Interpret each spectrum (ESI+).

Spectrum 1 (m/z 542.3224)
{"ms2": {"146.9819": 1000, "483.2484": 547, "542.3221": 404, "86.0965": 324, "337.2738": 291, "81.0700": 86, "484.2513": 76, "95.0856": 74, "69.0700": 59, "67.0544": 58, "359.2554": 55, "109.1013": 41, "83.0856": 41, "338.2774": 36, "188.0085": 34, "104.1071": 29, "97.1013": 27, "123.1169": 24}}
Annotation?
Ion C26H50NNaO7P+, likely [M+Na]+ of C26H50NO7P; structure open. Class: Glycerophospholipids. tR 6.1 min.
Peak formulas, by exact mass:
  m/z 542.3221 precursor
  m/z 483.2484 C23H41NaO7P+ (loss of C3H9N)
  m/z 359.2554 C21H36NaO3+
  m/z 337.2738 C21H37O3+
  m/z 146.9819 C2H5NaO4P+
  m/z 109.1013 C8H13+
  m/z 95.0856 C7H11+
  m/z 86.0965 C5H12N+
  m/z 83.0856 C6H11+
  m/z 81.0700 C6H9+
  m/z 69.0700 C5H9+
  m/z 67.0544 C5H7+

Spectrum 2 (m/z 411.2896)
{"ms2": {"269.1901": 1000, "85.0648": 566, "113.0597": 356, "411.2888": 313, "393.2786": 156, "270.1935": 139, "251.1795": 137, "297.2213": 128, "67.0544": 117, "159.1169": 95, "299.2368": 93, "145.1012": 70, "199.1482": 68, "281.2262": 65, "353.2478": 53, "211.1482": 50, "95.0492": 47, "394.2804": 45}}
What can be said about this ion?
The ion is C27H39O3+. Class: Steroids and steroid derivatives. tR 6.1 min.
Peak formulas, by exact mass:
  m/z 411.2888 precursor
  m/z 393.2786 C27H37O2+ (loss of H2O)
  m/z 353.2478 C24H33O2+ (loss of C3H6O)
  m/z 299.2368 C21H31O+
  m/z 297.2213 C21H29O+
  m/z 281.2262 C21H29+
  m/z 269.1901 C19H25O+
  m/z 251.1795 C19H23+
  m/z 211.1482 C16H19+
  m/z 199.1482 C15H19+
  m/z 159.1169 C12H15+
  m/z 145.1012 C11H13+
  m/z 113.0597 C6H9O2+
  m/z 95.0492 C6H7O+
  m/z 85.0648 C5H9O+
  m/z 67.0544 C5H7+

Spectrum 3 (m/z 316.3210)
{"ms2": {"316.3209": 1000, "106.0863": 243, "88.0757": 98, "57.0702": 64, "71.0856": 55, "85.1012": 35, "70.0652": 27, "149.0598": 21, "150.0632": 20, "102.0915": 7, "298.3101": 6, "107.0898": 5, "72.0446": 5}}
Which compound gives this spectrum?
The ion is C19H42NO2+. tR 6.0 min.
Peak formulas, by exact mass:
  m/z 316.3209 precursor
  m/z 85.1012 C6H13+
  m/z 71.0856 C5H11+
  m/z 57.0702 C4H9+

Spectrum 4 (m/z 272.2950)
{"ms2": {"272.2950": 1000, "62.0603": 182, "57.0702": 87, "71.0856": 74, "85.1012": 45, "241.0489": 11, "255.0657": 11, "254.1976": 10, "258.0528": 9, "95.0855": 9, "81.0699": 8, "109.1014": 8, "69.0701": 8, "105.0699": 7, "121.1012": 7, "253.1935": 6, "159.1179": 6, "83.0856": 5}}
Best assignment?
The ion is C17H38NO+. tR 6.1 min.
Peak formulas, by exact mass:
  m/z 272.2950 precursor
  m/z 109.1014 C8H13+
  m/z 95.0855 C7H11+
  m/z 85.1012 C6H13+
  m/z 81.0699 C6H9+
  m/z 71.0856 C5H11+
  m/z 69.0701 C5H9+
  m/z 62.0603 C2H8NO+
  m/z 57.0702 C4H9+

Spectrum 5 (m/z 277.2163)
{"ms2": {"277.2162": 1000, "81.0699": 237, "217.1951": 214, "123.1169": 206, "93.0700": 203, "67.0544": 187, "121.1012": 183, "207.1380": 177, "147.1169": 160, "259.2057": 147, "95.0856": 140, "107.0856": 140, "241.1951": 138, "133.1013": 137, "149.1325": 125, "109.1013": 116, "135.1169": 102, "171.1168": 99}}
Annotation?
The ion is C18H29O2+. Class: Fatty Acyls. Possibly formed in the source. tR 6.1 min.
Peak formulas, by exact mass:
  m/z 277.2162 precursor
  m/z 259.2057 C18H27O+ (loss of H2O)
  m/z 241.1951 C18H25+ (loss of 2 H2O)
  m/z 217.1951 C16H25+ (loss of C2H4O2)
  m/z 207.1380 C13H19O2+ (loss of C5H10)
  m/z 149.1325 C11H17+
  m/z 147.1169 C11H15+
  m/z 135.1169 C10H15+
  m/z 133.1013 C10H13+
  m/z 123.1169 C9H15+
  m/z 121.1012 C9H13+
  m/z 109.1013 C8H13+
  m/z 107.0856 C8H11+
  m/z 95.0856 C7H11+
  m/z 93.0700 C7H9+
  m/z 81.0699 C6H9+
  m/z 67.0544 C5H7+

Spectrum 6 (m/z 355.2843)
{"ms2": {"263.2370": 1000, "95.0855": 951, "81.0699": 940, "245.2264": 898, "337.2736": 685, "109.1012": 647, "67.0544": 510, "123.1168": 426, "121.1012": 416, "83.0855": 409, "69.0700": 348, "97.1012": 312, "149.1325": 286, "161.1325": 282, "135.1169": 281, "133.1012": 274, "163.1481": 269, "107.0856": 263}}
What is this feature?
The ion is C21H39O4+. tR 6.0 min.
Peak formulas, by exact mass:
  m/z 337.2736 C21H37O3+ (loss of H2O)
  m/z 263.2370 C18H31O+ (loss of C3H8O3)
  m/z 245.2264 C18H29+
  m/z 163.1481 C12H19+
  m/z 161.1325 C12H17+
  m/z 149.1325 C11H17+
  m/z 135.1169 C10H15+
  m/z 133.1012 C10H13+
  m/z 123.1168 C9H15+
  m/z 121.1012 C9H13+
  m/z 109.1012 C8H13+
  m/z 107.0856 C8H11+
  m/z 97.1012 C7H13+
  m/z 95.0855 C7H11+
  m/z 83.0855 C6H11+
  m/z 81.0699 C6H9+
  m/z 69.0700 C5H9+
  m/z 67.0544 C5H7+

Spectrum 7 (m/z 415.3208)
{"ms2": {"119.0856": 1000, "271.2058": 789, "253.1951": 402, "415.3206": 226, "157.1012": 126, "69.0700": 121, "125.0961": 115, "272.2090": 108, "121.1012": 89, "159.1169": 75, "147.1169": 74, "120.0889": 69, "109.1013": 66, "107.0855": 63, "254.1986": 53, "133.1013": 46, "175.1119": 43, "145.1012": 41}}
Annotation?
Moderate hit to diosgenin, CC1CCC2(OC1)OC1CC3C4CC=C5CC(O)CCC5(C)C4CCC3(C)C1C2C; C27H42O3 as [M+H]+. The formula is firmer than the structure. (Lipids and lipid-like molecules > Prenol lipids). tR 6.1 min.
Peak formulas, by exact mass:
  m/z 415.3206 precursor
  m/z 271.2058 C19H27O+
  m/z 253.1951 C19H25+
  m/z 175.1119 C12H15O+
  m/z 159.1169 C12H15+
  m/z 157.1012 C12H13+
  m/z 147.1169 C11H15+
  m/z 145.1012 C11H13+
  m/z 133.1013 C10H13+
  m/z 121.1012 C9H13+
  m/z 119.0856 C9H11+
  m/z 109.1013 C8H13+
  m/z 107.0855 C8H11+

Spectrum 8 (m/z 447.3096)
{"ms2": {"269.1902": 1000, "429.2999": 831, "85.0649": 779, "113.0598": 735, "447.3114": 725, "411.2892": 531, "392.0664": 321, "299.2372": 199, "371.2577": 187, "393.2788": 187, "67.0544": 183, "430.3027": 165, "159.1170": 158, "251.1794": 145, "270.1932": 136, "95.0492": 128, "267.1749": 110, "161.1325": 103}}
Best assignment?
The ion is C27H43O5+. Class: Steroids and steroid derivatives. tR 5.9 min.
Peak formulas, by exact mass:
  m/z 447.3114 precursor
  m/z 429.2999 C27H41O4+ (loss of H2O)
  m/z 411.2892 C27H39O3+ (loss of 2 H2O)
  m/z 393.2788 C27H37O2+ (loss of 3 H2O)
  m/z 371.2577 C24H35O3+ (loss of C3H8O2)
  m/z 299.2372 C21H31O+
  m/z 269.1902 C19H25O+
  m/z 161.1325 C12H17+
  m/z 159.1170 C12H15+
  m/z 113.0598 C6H9O2+
  m/z 95.0492 C6H7O+
  m/z 85.0649 C5H9O+
  m/z 67.0544 C5H7+

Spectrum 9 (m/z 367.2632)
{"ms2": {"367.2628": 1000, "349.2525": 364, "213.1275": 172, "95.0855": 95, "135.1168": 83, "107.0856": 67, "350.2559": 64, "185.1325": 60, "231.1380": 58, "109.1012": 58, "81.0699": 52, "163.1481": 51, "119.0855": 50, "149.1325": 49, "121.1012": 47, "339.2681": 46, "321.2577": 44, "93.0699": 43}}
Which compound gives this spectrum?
The ion is C25H35O2+. Class: Prenol lipids. tR 6.2 min.
Peak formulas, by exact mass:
  m/z 367.2628 precursor
  m/z 349.2525 C25H33O+ (loss of H2O)
  m/z 339.2681 C24H35O+ (loss of CO)
  m/z 321.2577 C24H33+ (loss of CH2O2)
  m/z 231.1380 C15H19O2+
  m/z 213.1275 C15H17O+
  m/z 185.1325 C14H17+
  m/z 163.1481 C12H19+
  m/z 149.1325 C11H17+
  m/z 135.1168 C10H15+
  m/z 121.1012 C9H13+
  m/z 119.0855 C9H11+
  m/z 109.1012 C8H13+
  m/z 107.0856 C8H11+
  m/z 95.0855 C7H11+
  m/z 93.0699 C7H9+
  m/z 81.0699 C6H9+

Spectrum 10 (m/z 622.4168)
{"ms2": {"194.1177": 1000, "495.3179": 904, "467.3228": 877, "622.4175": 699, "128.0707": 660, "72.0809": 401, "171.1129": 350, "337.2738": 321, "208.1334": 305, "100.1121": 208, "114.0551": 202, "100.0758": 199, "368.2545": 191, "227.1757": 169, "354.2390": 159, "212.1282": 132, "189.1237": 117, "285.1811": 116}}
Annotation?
Ion C32H56N5O7+, likely [M+H]+ of C32H55N5O7; structure open. Class: Peptidomimetics. tR 6.0 min.
Peak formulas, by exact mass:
  m/z 622.4175 precursor
  m/z 495.3179 C25H43N4O6+
  m/z 467.3228 C24H43N4O5+
  m/z 368.2545 C19H34N3O4+
  m/z 354.2390 C18H32N3O4+
  m/z 337.2738 C21H37O3+
  m/z 285.1811 C14H25N2O4+
  m/z 227.1757 C12H23N2O2+
  m/z 212.1282 C11H18NO3+
  m/z 208.1334 C12H18NO2+
  m/z 194.1177 C11H16NO2+
  m/z 189.1237 C8H17N2O3+
  m/z 171.1129 C8H15N2O2+
  m/z 128.0707 C6H10NO2+
  m/z 114.0551 C5H8NO2+
  m/z 100.1121 C6H14N+
  m/z 100.0758 C5H10NO+
  m/z 72.0809 C4H10N+

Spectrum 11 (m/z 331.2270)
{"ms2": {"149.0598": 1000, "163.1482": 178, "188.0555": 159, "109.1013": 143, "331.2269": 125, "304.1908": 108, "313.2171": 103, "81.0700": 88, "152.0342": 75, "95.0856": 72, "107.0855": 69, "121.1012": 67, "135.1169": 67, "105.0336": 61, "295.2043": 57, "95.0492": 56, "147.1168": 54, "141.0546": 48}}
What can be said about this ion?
The ion is C21H31O3+. Class: Prenol lipids. tR 6.0 min.
Peak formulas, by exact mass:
  m/z 331.2269 precursor
  m/z 313.2171 C21H29O2+ (loss of H2O)
  m/z 163.1482 C12H19+
  m/z 149.0598 C9H9O2+
  m/z 147.1168 C11H15+
  m/z 141.0546 C7H9O3+
  m/z 135.1169 C10H15+
  m/z 121.1012 C9H13+
  m/z 109.1013 C8H13+
  m/z 107.0855 C8H11+
  m/z 105.0336 C7H5O+
  m/z 95.0856 C7H11+
  m/z 95.0492 C6H7O+
  m/z 81.0700 C6H9+

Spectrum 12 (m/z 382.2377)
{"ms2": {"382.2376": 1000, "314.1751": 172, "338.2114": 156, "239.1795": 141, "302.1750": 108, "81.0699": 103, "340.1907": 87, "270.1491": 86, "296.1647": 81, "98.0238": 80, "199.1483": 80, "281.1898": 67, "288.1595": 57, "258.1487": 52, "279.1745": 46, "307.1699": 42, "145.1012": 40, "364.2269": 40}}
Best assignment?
The ion is C24H32NO3+. tR 5.9 min.
Peak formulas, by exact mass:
  m/z 382.2376 precursor
  m/z 364.2269 C24H30NO2+ (loss of H2O)
  m/z 340.1907 C21H26NO3+ (loss of C3H6)
  m/z 338.2114 C22H28NO2+ (loss of C2H4O)
  m/z 314.1751 C19H24NO3+ (loss of C5H8)
  m/z 307.1699 C21H23O2+ (loss of C3H9NO)
  m/z 302.1750 C18H24NO3+ (loss of C6H8)
  m/z 296.1647 C19H22NO2+ (loss of C5H10O)
  m/z 288.1595 C17H22NO3+ (loss of C7H10)
  m/z 281.1898 C20H25O+
  m/z 279.1745 C20H23O+
  m/z 270.1491 C17H20NO2+
  m/z 258.1487 C16H20NO2+
  m/z 239.1795 C18H23+
  m/z 199.1483 C15H19+
  m/z 145.1012 C11H13+
  m/z 98.0238 C4H4NO2+
  m/z 81.0699 C6H9+

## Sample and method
Organism or sample type: Alternaria
Acquired on: Q Exactive
This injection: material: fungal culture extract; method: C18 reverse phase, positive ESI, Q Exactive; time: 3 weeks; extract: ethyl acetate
Dataset: Chemical and Genetic Fungal Diversity
Accession: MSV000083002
